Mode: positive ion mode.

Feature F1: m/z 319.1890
[165.0910, 100%] "C10H13O2+"
[203.1065, 27%] "C13H15O2+"
[283.1691, 21%] "C19H23O2+ loss of 2 H2O"
[301.1797, 17%] "C19H25O3+ loss of H2O"
[177.0910, 12%] "C11H13O2+"
[149.0962, 11%] "C10H13O+"
[189.0910, 10%] "C12H13O2+"
[125.0961, 7%] "C8H13O+"
[273.1478, 7%] "C17H21O3+ loss of C2H6O"
[191.1064, 7%] "C12H15O2+"
[97.1012, 6%] "C7H13+"
[255.1749, 6%] "C18H23O+ loss of CH2O2 + H2O"
[93.0700, 6%] "C7H9+"
[95.0854, 5%] "C7H11+"
[319.1893, 5%] "C19H27O4+ (precursor)"
[109.1011, 4%] "C8H13+"
[273.1844, 4%] "C18H25O2+ loss of CH2O2"
[137.0963, 4%]
[205.1223, 4%]
[121.1010, 4%]
[81.0699, 3%]
[107.0854, 3%]
[199.1122, 3%]
[209.1331, 3%]
[163.1115, 3%]
[245.1536, 3%]
[217.1222, 2%]
[69.0700, 2%]
Interpretation: Composition C19H27O4+; not identified further. It comes off at 340 s.

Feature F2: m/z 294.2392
[294.2401, 100%] "C16H33NNaO2+ (precursor)"
[109.1012, 17%] "C8H13+"
[149.1329, 10%] "C11H17+"
[107.0855, 9%] "C8H11+"
[167.0706, 8%]
[95.0855, 7%] "C7H11+"
[168.1018, 6%]
[121.1012, 6%] "C9H13+"
[83.0856, 5%] "C6H11+"
[212.9767, 5%]
[244.1489, 5%]
[137.0963, 5%] "C9H13O+"
[69.0700, 4%] "C5H9+"
[230.9879, 4%]
[119.0855, 4%] "C9H11+"
[133.1015, 3%] "C10H13+"
[123.1168, 2%] "C9H15+"
[81.0697, 2%] "C6H9+"
[93.0702, 2%] "C7H9+"
[67.0544, 2%] "C5H7+"
[255.1082, 2%]
[113.0595, 2%] "C6H9O2+"
[111.0803, 2%] "C7H11O+"
[135.1168, 2%] "C10H15+"
[147.1170, 2%] "C11H15+"
[163.1485, 2%]
[149.0961, 2%]
[277.2158, 2%]
Interpretation: Composition C16H33NNaO2+; not identified further. Another ion of the same compound would help confirm this. It comes off at 340 s.

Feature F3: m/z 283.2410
[283.2417, 100%] "C21H31+ (precursor)"
[201.1635, 26%] "C15H21+ loss of C6H10"
[187.1480, 11%] "C14H19+ loss of C7H12"
[81.0698, 11%] "C6H9+"
[159.1168, 10%] "C12H15+"
[95.0855, 10%] "C7H11+"
[227.1792, 8%] "C17H23+ loss of C4H8"
[173.1325, 8%] "C13H17+"
[135.1168, 8%] "C10H15+"
[149.1325, 7%] "C11H17+"
[109.1011, 7%] "C8H13+"
[175.1481, 7%] "C13H19+"
[105.0698, 7%] "C8H9+"
[161.1323, 6%] "C12H17+"
[119.0856, 6%] "C9H11+"
[121.1011, 5%] "C9H13+"
[107.0854, 5%] "C8H11+"
[133.1012, 5%] "C10H13+"
[147.1167, 5%] "C11H15+"
[83.0855, 5%] "C6H11+"
[123.1168, 5%] "C9H15+"
[145.1010, 5%] "C11H13+"
[189.1637, 5%] "C14H21+ loss of C7H10"
[213.1636, 4%] "C16H21+ loss of C5H10"
[97.1011, 4%] "C7H13+"
[215.1795, 4%] "C16H23+ loss of C5H8"
[131.0855, 3%] "C10H11+"
[93.0698, 3%] "C7H9+"
Interpretation: Composition C21H31+; not identified further. It comes off at 341 s.

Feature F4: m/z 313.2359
[149.1325, 100%] "C11H17+"
[109.1012, 94%] "C8H13+"
[107.0855, 32%] "C8H11+"
[95.0855, 27%] "C7H11+"
[137.0961, 27%] "C9H13O+"
[155.1066, 26%] "C9H15O2+"
[115.0866, 24%]
[121.1012, 22%] "C9H13+"
[123.1168, 22%] "C9H15+"
[217.0493, 20%]
[135.1168, 20%] "C10H15+"
[133.1011, 18%] "C10H13+"
[201.1635, 18%] "C15H21+"
[147.1168, 15%] "C11H15+"
[119.0854, 15%] "C9H11+"
[277.2162, 15%] "C18H29O2+ loss of 2 H2O"
[113.0596, 15%] "C6H9O2+"
[259.2063, 14%] "C18H27O+ loss of 3 H2O"
[199.0389, 14%]
[69.0700, 14%] "C5H9+"
[219.1743, 12%] "C15H23O+ loss of C3H10O3"
[83.0855, 9%] "C6H11+"
[163.1479, 9%] "C12H19+"
[235.2052, 9%] "C16H27O+ loss of C2H6O3"
[125.0961, 8%] "C8H13O+"
[161.1325, 8%] "C12H17+"
[151.1117, 8%] "C10H15O+"
[93.0699, 8%] "C7H9+"
Interpretation: Composition C18H33O4+; not identified further. It comes off at 341 s.

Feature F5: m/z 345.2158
[285.1958, 100%] "C18H25N2O+ loss of C2H4O2"
[345.2169, 54%] "C20H29N2O3+ (precursor)"
[284.2005, 31%] "C19H26NO+ loss of CH3NO2"
[147.0553, 20%] "C8H7N2O+"
[146.0600, 14%] "C9H8NO+"
[206.0685, 13%] "C10H10N2O3+•"
[219.0756, 10%] "C11H11N2O3+"
[111.0805, 10%] "C7H11O+"
[327.2671, 9%]
[207.0755, 7%] "C10H11N2O3+"
[172.0393, 6%] "C10H6NO2+"
[205.0609, 6%] "C10H9N2O3+"
[216.0648, 4%] "C12H10NO3+"
[309.2573, 4%]
[328.1910, 4%]
[233.1889, 4%]
[161.1327, 4%]
[147.1172, 3%]
[327.2065, 3%]
[121.1014, 3%]
[107.0855, 3%]
[135.1173, 3%]
Interpretation: C20H29N2O3+; most likely C20H28N2O3 as [M+H]+. No structure assigned. It comes off at 342 s.

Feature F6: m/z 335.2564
[299.2365, 100%] "C21H31O+ loss of 2 H2O"
[281.2259, 71%] "C21H29+ loss of 3 H2O"
[135.1167, 44%] "C10H15+"
[147.1167, 39%] "C11H15+"
[149.1324, 37%] "C11H17+"
[317.2469, 37%] "C21H33O2+ loss of H2O"
[109.1011, 37%] "C8H13+"
[107.0855, 28%] "C8H11+"
[335.2578, 28%] "C21H35O3+ (precursor)"
[255.2102, 28%] "C19H27+ loss of C2H8O3"
[159.1167, 22%] "C12H15+"
[121.1011, 22%] "C9H13+"
[161.1323, 22%] "C12H17+"
[81.0698, 20%]
[133.1011, 18%] "C10H13+"
[95.0854, 17%] "C7H11+"
[123.1168, 16%] "C9H15+"
[173.1324, 15%] "C13H17+"
[93.0698, 15%]
[119.0855, 15%] "C9H11+"
[175.1480, 14%] "C13H19+"
[145.1011, 13%] "C11H13+"
[187.1481, 13%] "C14H19+"
[273.2208, 13%]
[185.1323, 13%]
[199.1478, 12%]
[271.2053, 12%]
[151.1115, 11%]
Interpretation: [M+H]+ of C21H34O3. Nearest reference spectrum 11-Keto-pregnanediol, CC(O)C1CCC2C3CCC4CC(O)CCC4(C)C3C(=O)CC12C; the fit is partial, so an isomer is as likely. It comes off at 342 s.

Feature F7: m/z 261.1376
[261.1384, 100%] "C18H17N2+ (precursor)"
[131.0730, 27%] "C9H9N+•"
[130.0651, 16%] "C9H8N+"
[246.1148, 12%] "C17H14N2+•"
[132.0809, 1%] "C9H10N+"
[123.0403, 1%]
[215.1792, 1%]
[144.0809, 1%]
[100.0242, 1%]
[121.1009, 1%]
Interpretation: Composition C18H17N2+; not identified further. Likely class: Indoles and derivatives. It comes off at 343 s.

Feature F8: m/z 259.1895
[95.0855, 100%] "C7H11+"
[223.1691, 55%] "C14H23O2+ loss of 2 H2O"
[109.1012, 53%] "C8H13+"
[81.0699, 43%] "C6H9+"
[187.1480, 28%] "C14H19+ loss of H8O4"
[177.1637, 24%] "C13H21+ loss of CH6O4"
[121.1011, 22%] "C9H13+"
[107.0855, 16%] "C8H11+"
[205.1587, 16%] "C14H21O+ loss of 3 H2O"
[163.1484, 15%]
[149.0120, 12%]
[177.0073, 12%]
[67.0545, 11%] "C5H7+"
[83.0855, 10%] "C6H11+"
[93.0698, 9%] "C7H9+"
[123.1170, 9%] "C9H15+"
[135.1165, 9%] "C10H15+"
[131.0858, 8%] "C10H11+"
[145.1014, 7%]
[97.1011, 7%] "C7H13+"
[69.0700, 7%]
[149.0962, 6%]
[167.1067, 6%]
[119.0856, 6%] "C9H11+"
[161.1324, 6%] "C12H17+ loss of C2H10O4"
[241.1796, 5%]
[105.0700, 5%] "C8H9+"
[97.0649, 5%] "C6H9O+"
Interpretation: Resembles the [M+H]+ spectrum of 8-hydroxy-8-(3-octyloxiran-2-yl)octanoic acid (CCCCCCCCC1OC1C(O)CCCCCCC(=O)O, m/z 315.2530); the precursor differs by -C4H8. (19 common, 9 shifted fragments) Formula C14H26O4, [M+H]+. The link is tentative. It comes off at 345 s.

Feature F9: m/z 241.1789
[95.0855, 100%] "C7H11+"
[223.1689, 74%] "C14H23O2+ loss of H2O"
[81.0699, 70%] "C6H9+"
[109.1012, 47%] "C8H13+"
[121.1010, 44%] "C9H13+"
[241.1768, 39%]
[181.1586, 38%]
[177.1636, 35%] "C13H21+ loss of CH2O2 + H2O"
[187.1485, 31%] "C14H19+ loss of 3 H2O"
[217.0490, 31%]
[107.0854, 29%] "C8H11+"
[93.0698, 23%] "C7H9+"
[135.1166, 22%] "C10H15+"
[205.1588, 21%] "C14H21O+ loss of 2 H2O"
[163.1480, 19%]
[67.0544, 17%] "C5H7+"
[69.0700, 16%] "C5H9+"
[84.9598, 14%]
[83.0856, 14%] "C6H11+"
[97.0648, 14%] "C6H9O+"
[141.1275, 13%] "C9H17O+"
[71.0857, 13%] "C5H11+"
[57.0702, 11%] "C4H9+"
[149.1324, 11%] "C11H17+ loss of C3H8O3"
[97.1012, 11%] "C7H13+"
[123.1165, 10%] "C9H15+"
[131.0850, 10%] "C10H11+"
[111.0804, 9%] "C7H11O+"
Interpretation: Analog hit: 8-hydroxy-8-(3-octyloxiran-2-yl)octanoic acid | CCCCCCCCC1OC1C(O)CCCCCCC(=O)O | [M+H-H2O]+ | delta -56.0626 | -C4H8. (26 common, 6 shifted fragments) That gives C14H25O3+. The scaffold is a hypothesis. It comes off at 346 s.

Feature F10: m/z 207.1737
[207.1740, 100%] "C14H23O+ (precursor)"
[189.1635, 98%] "C14H21+ loss of H2O"
[149.1324, 79%] "C11H17+ loss of C3H6O"
[147.1167, 36%] "C11H15+ loss of C3H8O"
[133.1011, 33%] "C10H13+ loss of C4H10O"
[109.1011, 30%] "C8H13+ loss of C6H10O"
[135.1166, 30%] "C10H15+ loss of C4H8O"
[95.0854, 29%] "C7H11+"
[121.1011, 29%] "C9H13+ loss of C5H10O"
[119.0854, 24%] "C9H11+ loss of C5H12O"
[107.0854, 24%] "C8H11+"
[137.0960, 23%] "C9H13O+ loss of C5H10"
[84.9596, 23%]
[123.1167, 17%] "C9H15+ loss of C5H8O"
[151.1116, 17%] "C10H15O+ loss of C4H8"
[137.1323, 13%] "C10H17+ loss of C4H6O"
[81.0698, 12%] "C6H9+"
[111.0803, 11%] "C7H11O+ loss of C7H12"
[161.1323, 11%] "C12H17+ loss of C2H6O"
[125.9861, 10%]
[123.0803, 9%] "C8H11O+ loss of C6H12"
[115.9640, 9%]
[165.1273, 9%] "C11H17O+ loss of C3H6"
[93.0698, 9%] "C7H9+"
[83.0854, 8%] "C6H11+"
[69.0699, 8%] "C5H9+"
[105.0697, 8%] "C8H9+"
[163.1481, 7%] "C12H19+ loss of C2H4O"
Interpretation: Composition C14H23O+; not identified further. It comes off at 347 s.

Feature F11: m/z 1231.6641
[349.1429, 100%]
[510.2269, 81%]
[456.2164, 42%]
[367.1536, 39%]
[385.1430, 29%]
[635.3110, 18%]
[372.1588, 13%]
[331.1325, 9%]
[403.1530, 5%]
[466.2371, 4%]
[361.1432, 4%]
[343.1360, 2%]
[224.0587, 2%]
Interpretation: No annotation. It comes off at 349 s.

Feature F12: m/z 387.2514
[369.2418, 100%] "C24H33O3+ loss of H2O"
[351.2314, 30%] "C24H31O2+ loss of 2 H2O"
[341.2471, 28%] "C23H33O2+ loss of CH2O2"
[309.1848, 24%] "C21H25O2+ loss of C3H10O2"
[333.2204, 16%] "C24H29O+ loss of 3 H2O"
[243.1377, 15%] "C16H19O2+"
[291.1747, 13%] "C21H23O+ loss of C3H12O3"
[305.2252, 10%]
[225.1272, 8%] "C16H17O+"
[211.1476, 6%] "C16H19+"
[315.2101, 5%]
[387.2520, 5%] "C24H35O4+ (precursor)"
[95.0855, 5%] "C7H11+"
[269.1534, 4%]
[269.1896, 4%]
[223.1480, 4%] "C17H19+"
[197.1322, 4%] "C15H17+"
[159.1169, 3%] "C12H15+"
[147.1169, 3%] "C11H15+"
[81.0701, 3%]
[323.2370, 3%] "C23H31O+ loss of CH2O2 + H2O"
[119.0857, 3%] "C9H11+"
[121.1011, 2%] "C9H13+"
[215.1432, 2%] "C15H19O+"
[229.1582, 2%] "C16H21O+"
[105.0697, 2%] "C8H9+"
Interpretation: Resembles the [M+H-H2O]+ spectrum of Dehydrocholic acid (CC(CCC(=O)O)C1CCC2C3C(=O)CC4CC(=O)CCC4(C)C3CC(=O)C12C, m/z 385.2373); the precursor differs by +H2. 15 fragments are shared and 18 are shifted. Ion formula C24H35O4+. Probably two more hydrogens (a reduced form); the site is not known. The formula is firmer than the structure. It comes off at 351 s.

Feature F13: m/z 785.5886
[357.2783, 100%] "C24H37O2+"
[135.1167, 20%] "C10H15+"
[339.2682, 12%] "C24H35O+"
[161.1323, 11%] "C12H17+"
[147.1168, 9%] "C11H15+"
[221.1536, 9%] "C14H21O2+"
[175.1481, 9%] "C13H19+"
[121.1011, 8%] "C9H13+"
[321.2573, 8%] "C24H33+"
[243.2105, 7%] "C18H27+"
[107.0856, 7%] "C8H11+"
[261.1847, 7%] "C17H25O2+"
[215.1792, 7%] "C16H23+"
[247.1691, 7%] "C16H23O2+"
[275.2004, 6%] "C18H27O2+"
[81.0699, 6%] "C6H9+"
[149.1325, 6%] "C11H17+"
[189.1639, 5%] "C14H21+"
[235.1686, 5%] "C15H23O2+"
[263.2004, 5%] "C17H27O2+"
[195.1377, 5%] "C12H19O2+"
[249.1849, 5%] "C16H25O2+"
[203.1792, 5%] "C15H23+"
[201.1635, 5%] "C15H21+"
[109.1011, 4%] "C8H13+"
[209.1535, 4%] "C13H21O2+"
[229.1952, 4%] "C17H25+"
[163.1478, 4%]
Interpretation: Composition C48H81O8+; not identified further. It comes off at 351 s.
Candidates for C24H40O4 [2M+H]+, with the chance of each: Deoxycholic acid, CC(CCC(=O)O)C1CCC2C3CCC4CC(O)CCC4(C)C3CC(O)C12C, p=0.30; ChenoDeoxyCholic acid, CC(CCC(=O)O)C1CCC2C3C(O)CC4CC(O)CCC4(C)C3CCC12C, p=0.14; Hyodeoxycholic acid, CC(CCC(=O)O)C1CCC2C3CC(O)C4CC(O)CCC4(C)C3CCC12C, p=0.07; 1beta,3alpha-Dihydroxy-5beta-cholan-24-oic Acid, CC(CCC(=O)O)C1CCC2C3CCC4CC(O)CC(O)C4(C)C3CCC12C, p=0.04; CC(CCC(=O)O)C1CCC2C3CCC4CC(O)CCC4(C)C3C(O)CC12C, p=0.04; something else, p=0.41

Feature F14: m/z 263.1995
[263.2006, 100%] "C17H27O2+ (precursor)"
[121.1012, 99%] "C9H13+"
[149.1325, 59%] "C11H17+"
[109.1012, 53%] "C8H13+"
[135.1167, 51%] "C10H15+"
[107.0856, 40%] "C8H11+"
[95.0855, 34%] "C7H11+"
[123.1168, 28%] "C9H15+"
[245.1902, 21%] "C17H25O+ loss of H2O"
[83.0855, 21%] "C6H11+"
[93.0699, 19%] "C7H9+"
[133.1013, 19%] "C10H13+"
[193.1218, 17%] "C12H17O2+ loss of C5H10"
[207.1380, 16%] "C13H19O2+ loss of C4H8"
[163.1484, 16%] "C12H19+"
[227.1795, 16%] "C17H23+ loss of 2 H2O"
[203.1795, 15%] "C15H23+ loss of C2H4O2"
[147.1169, 15%] "C11H15+"
[99.0439, 14%] "C5H7O2+"
[81.0700, 13%] "C6H9+"
[153.0912, 13%] "C9H13O2+"
[189.1274, 13%] "C13H17O+ loss of C4H10O"
[167.1071, 11%] "C10H15O2+ loss of C7H12"
[101.0598, 11%] "C5H9O2+"
[97.1013, 11%] "C7H13+"
[203.1442, 10%]
[137.0961, 10%] "C9H13O+"
[119.0856, 9%] "C9H11+"
Interpretation: Composition C17H27O2+; not identified further. It comes off at 351 s.

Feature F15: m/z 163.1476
[163.1481, 100%] "C12H19+ (precursor)"
[107.0855, 40%] "C8H11+ loss of C4H8"
[121.1012, 30%] "C9H13+ loss of C3H6"
[93.0699, 19%] "C7H9+ loss of C5H10"
[81.0699, 18%] "C6H9+ loss of C6H10"
[95.0855, 15%] "C7H11+ loss of C5H8"
[100.0243, 13%]
[135.1167, 10%] "C10H15+ loss of C2H4"
[79.0542, 6%] "C6H7+ loss of C6H12"
[83.0855, 5%] "C6H11+ loss of C6H8"
[121.9579, 5%]
[105.0335, 5%]
[69.0700, 5%] "C5H9+ loss of C7H10"
[118.0348, 4%]
[67.0544, 3%] "C5H7+ loss of C7H12"
[82.0138, 3%]
[123.0403, 2%]
[55.0545, 2%] "C4H7+"
[115.0866, 2%]
[91.0540, 1%]
[149.0125, 1%]
[109.1012, 1%]
Interpretation: Composition C12H19+; not identified further. It comes off at 356 s.

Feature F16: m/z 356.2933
[339.2678, 100%] "C24H35O+ loss of NH3"
[356.2945, 90%] "C24H38NO+ (precursor)"
[321.2573, 62%] "C24H33+ loss of H2O + NH3"
[215.1792, 38%] "C16H23+"
[100.0744, 26%]
[135.1167, 24%] "C10H15+"
[229.1587, 24%] "C16H21O+"
[211.1480, 21%] "C16H19+"
[161.1324, 21%] "C12H17+"
[149.1324, 20%] "C11H17+"
[201.1635, 19%] "C15H21+"
[229.1942, 17%] "C17H25+"
[147.1168, 16%] "C11H15+"
[107.0854, 15%] "C8H11+"
[159.1168, 15%] "C12H15+"
[203.1427, 14%] "C14H19O+"
[225.1637, 14%] "C17H21+"
[121.1012, 14%] "C9H13+"
[175.1481, 13%] "C13H19+"
[243.1742, 13%] "C17H23O+"
[109.1012, 13%] "C8H13+"
[243.2104, 12%] "C18H27+"
[227.1792, 11%] "C17H23+"
[81.0688, 11%]
[177.1270, 11%] "C12H17O+"
[133.1012, 10%] "C10H13+"
[95.0844, 10%]
[213.1633, 10%] "C16H21+"
Interpretation: Composition C24H38NO+; not identified further. Likely class: Steroids and steroid derivatives. It comes off at 357 s.

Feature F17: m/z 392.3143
[356.2945, 100%] "C24H38NO+ loss of 2 H2O"
[339.2678, 77%] "C24H35O+ loss of 2 H2O + NH3"
[321.2572, 48%] "C24H33+ loss of H9NO3"
[215.1791, 26%] "C16H23+"
[100.0755, 17%] "C5H10NO+"
[211.1479, 15%] "C16H19+"
[229.1587, 15%]
[135.1168, 14%] "C10H15+"
[201.1634, 14%] "C15H21+"
[161.1323, 13%] "C12H17+"
[149.1326, 10%] "C11H17+"
[203.1428, 10%] "C14H19O+"
[225.1627, 10%]
[149.0234, 9%] "C8H5O3+"
[229.1943, 9%] "C17H25+"
[243.1743, 9%]
[147.1168, 9%] "C11H15+"
[175.1482, 8%] "C13H19+"
[107.0854, 8%] "C8H11+"
[227.1792, 8%]
[109.1012, 8%] "C8H13+"
[121.1012, 8%] "C9H13+"
[246.1854, 7%] "C16H24NO+"
[220.1693, 7%] "C14H22NO+"
[95.0853, 7%] "C7H11+"
[355.2584, 7%]
[213.1639, 7%] "C16H21+"
[81.0697, 7%] "C6H9+"
Interpretation: Composition C24H42NO3+; not identified further. It comes off at 357 s.

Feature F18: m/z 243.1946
[97.1011, 100%] "C7H13+"
[189.1637, 83%] "C14H21+ loss of 3 H2O"
[113.0596, 73%] "C6H9O2+"
[83.0855, 54%] "C6H11+"
[109.1012, 45%] "C8H13+"
[69.0700, 40%] "C5H9+"
[95.0855, 40%] "C7H11+"
[207.1743, 39%] "C14H23O+ loss of 2 H2O"
[133.1011, 37%] "C10H13+"
[55.0546, 27%] "C4H7+"
[123.1164, 27%] "C9H15+"
[151.1118, 26%]
[149.1324, 26%] "C11H17+ loss of C3H10O3"
[147.1168, 25%] "C11H15+ loss of C3H12O3"
[137.0961, 24%]
[57.0702, 21%] "C4H9+"
[155.1067, 18%] "C9H15O2+ loss of C5H12O"
[119.0857, 18%] "C9H11+"
[71.0857, 18%] "C5H11+"
[115.0754, 17%] "C6H11O2+"
[129.0909, 17%] "C7H13O2+"
[121.1012, 17%] "C9H13+"
[107.0855, 15%] "C8H11+"
[81.0699, 15%] "C6H9+"
[141.0912, 15%] "C8H13O2+"
[178.9600, 13%]
[111.0804, 13%] "C7H11O+"
[161.1328, 12%]
Interpretation: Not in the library, but it fragments like 16-hydroxypalmitic acid (O=C(O)CCCCCCCCCCCCCCCO) offset by -30.0470 = -C2H6. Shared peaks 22, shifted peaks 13. So [M+H]+ of C14H26O3. Treat the relationship as a lead only. It comes off at 358 s.

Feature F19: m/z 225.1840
[97.1012, 100%] "C7H13+"
[189.1636, 87%] "C14H21+ loss of 2 H2O"
[113.0597, 80%] "C6H9O2+"
[95.0855, 78%] "C7H11+"
[109.1012, 72%] "C8H13+"
[161.9695, 71%]
[83.0854, 63%] "C6H11+"
[55.0546, 57%] "C4H7+"
[69.0700, 53%] "C5H9+"
[207.1744, 53%] "C14H23O+ loss of H2O"
[165.0547, 49%]
[137.0962, 42%] "C9H13O+ loss of C5H12O"
[123.1167, 40%] "C9H15+"
[133.1013, 39%]
[143.9193, 38%]
[81.0699, 37%] "C6H9+"
[93.0698, 34%] "C7H9+"
[201.0724, 33%]
[149.1328, 33%] "C11H17+ loss of C3H8O2"
[151.1118, 30%] "C10H15O+ loss of C4H10O"
[119.0857, 28%] "C9H11+"
[107.0856, 25%] "C8H11+"
[147.1167, 25%] "C11H15+ loss of C3H10O2"
[141.9591, 24%]
[132.9668, 23%]
[114.9560, 23%]
[202.0722, 23%]
[117.9798, 22%]
Interpretation: Composition C14H25O2+; not identified further. It comes off at 359 s.

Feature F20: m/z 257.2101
[69.0699, 100%] "C5H9+"
[109.1011, 92%] "C8H13+"
[161.1322, 88%] "C12H17+ loss of C3H12O3"
[147.1168, 82%]
[95.0855, 73%] "C7H11+"
[203.1795, 67%] "C15H23+ loss of 3 H2O"
[97.1011, 67%]
[111.1167, 60%] "C8H15+"
[221.1903, 59%] "C15H25O+ loss of 2 H2O"
[149.1324, 50%]
[175.1485, 46%] "C13H19+ loss of C2H10O3"
[163.1482, 37%] "C12H19+ loss of C3H10O3"
[81.0697, 34%] "C6H9+"
[83.0854, 34%] "C6H11+"
[133.1013, 33%]
[151.1119, 32%]
[121.1012, 31%]
[135.1170, 29%] "C10H15+"
[107.0856, 24%] "C8H11+"
[155.1064, 24%] "C9H15O2+"
[165.1270, 22%]
[123.1167, 21%] "C9H15+"
[93.0699, 21%] "C7H9+"
[201.1635, 19%]
[137.0963, 18%]
[165.1638, 12%]
[119.0857, 10%]
[125.0964, 9%] "C8H13O+"
Interpretation: Level 3: related to the [M+H]+ ion of 10-Hydroxydecanoic acid, O=C(O)CCCCCCCCCO, with +C5H8 (+68.0626 Da). (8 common, 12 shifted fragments) So [M+H]+ of C15H28O3. The formula is firmer than the structure. It comes off at 362 s.

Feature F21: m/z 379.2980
[361.2884, 100%] "C27H37+ loss of H2O"
[267.1741, 89%] "C19H23O+"
[249.1635, 75%] "C19H21+"
[209.1323, 66%] "C16H17+"
[250.1713, 64%] "C19H22+•"
[379.2992, 59%] "C27H39O+ (precursor)"
[251.1793, 21%] "C19H23+"
[253.1589, 20%] "C18H21O+"
[227.1429, 20%] "C16H19O+"
[225.1633, 18%] "C17H21+"
[235.1480, 17%] "C18H19+"
[253.1952, 17%] "C19H25+"
[223.1478, 15%] "C17H19+"
[81.0699, 15%] "C6H9+"
[319.2417, 14%] "C24H31+ loss of C3H8O"
[321.2574, 14%] "C24H33+ loss of C3H6O"
[269.1899, 14%] "C19H25O+"
[277.1942, 13%] "C21H25+"
[69.0701, 12%] "C5H9+"
[263.1786, 12%] "C20H23+"
[145.1011, 11%] "C11H13+"
[181.1011, 11%] "C14H13+"
[143.0857, 11%] "C11H11+"
[279.2108, 10%] "C21H27+"
[295.2057, 10%] "C21H27O+ loss of C6H12"
[83.0855, 10%] "C6H11+"
[169.1014, 10%] "C13H13+"
[295.2419, 9%] "C22H31+ loss of C5H8O"
Interpretation: Composition C27H39O+; not identified further. Likely class: Steroids and steroid derivatives. It comes off at 368 s.

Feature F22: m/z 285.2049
[109.1012, 100%] "C8H13+"
[249.1851, 87%] "C16H25O2+ loss of 2 H2O"
[137.0962, 57%] "C9H13O+"
[231.1743, 54%] "C16H23O+ loss of 3 H2O"
[111.0805, 51%] "C7H11O+"
[157.1045, 50%]
[221.1899, 37%] "C15H25O+ loss of CH2O2 + H2O"
[203.1793, 34%] "C15H23+ loss of CH6O4"
[155.1066, 34%] "C9H15O2+"
[213.1635, 33%] "C16H21+ loss of H8O4"
[95.0855, 27%] "C7H11+"
[121.1010, 22%] "C9H13+"
[69.0700, 21%] "C5H9+"
[81.0699, 16%] "C6H9+"
[97.1011, 16%] "C7H13+"
[111.1169, 15%] "C8H15+"
[151.1120, 13%] "C10H15O+"
[163.1481, 13%] "C12H19+"
[67.0543, 11%] "C5H7+"
[83.0856, 10%] "C6H11+"
[135.1170, 10%] "C10H15+"
[139.1117, 10%] "C9H15O+"
[147.1168, 10%] "C11H15+"
[123.1168, 9%] "C9H15+"
[133.1013, 9%] "C10H13+"
[113.0596, 9%] "C6H9O2+"
[219.1750, 8%] "C15H23O+ loss of CH6O3"
[165.1278, 8%] "C11H17O+"
Interpretation: Composition C16H29O4+; not identified further. It comes off at 370 s.

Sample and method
Organism or sample type: Felis chaus
Mass spectrometer: Q Exactive
Preparation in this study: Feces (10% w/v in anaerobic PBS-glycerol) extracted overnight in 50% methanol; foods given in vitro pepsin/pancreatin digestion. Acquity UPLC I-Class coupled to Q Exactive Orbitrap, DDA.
Method: LC-MS/MS, Q Exactive, DDA
Extract: 50% methanol
Material: feces
Project: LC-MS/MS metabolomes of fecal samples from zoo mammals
Tags: Feces
Repository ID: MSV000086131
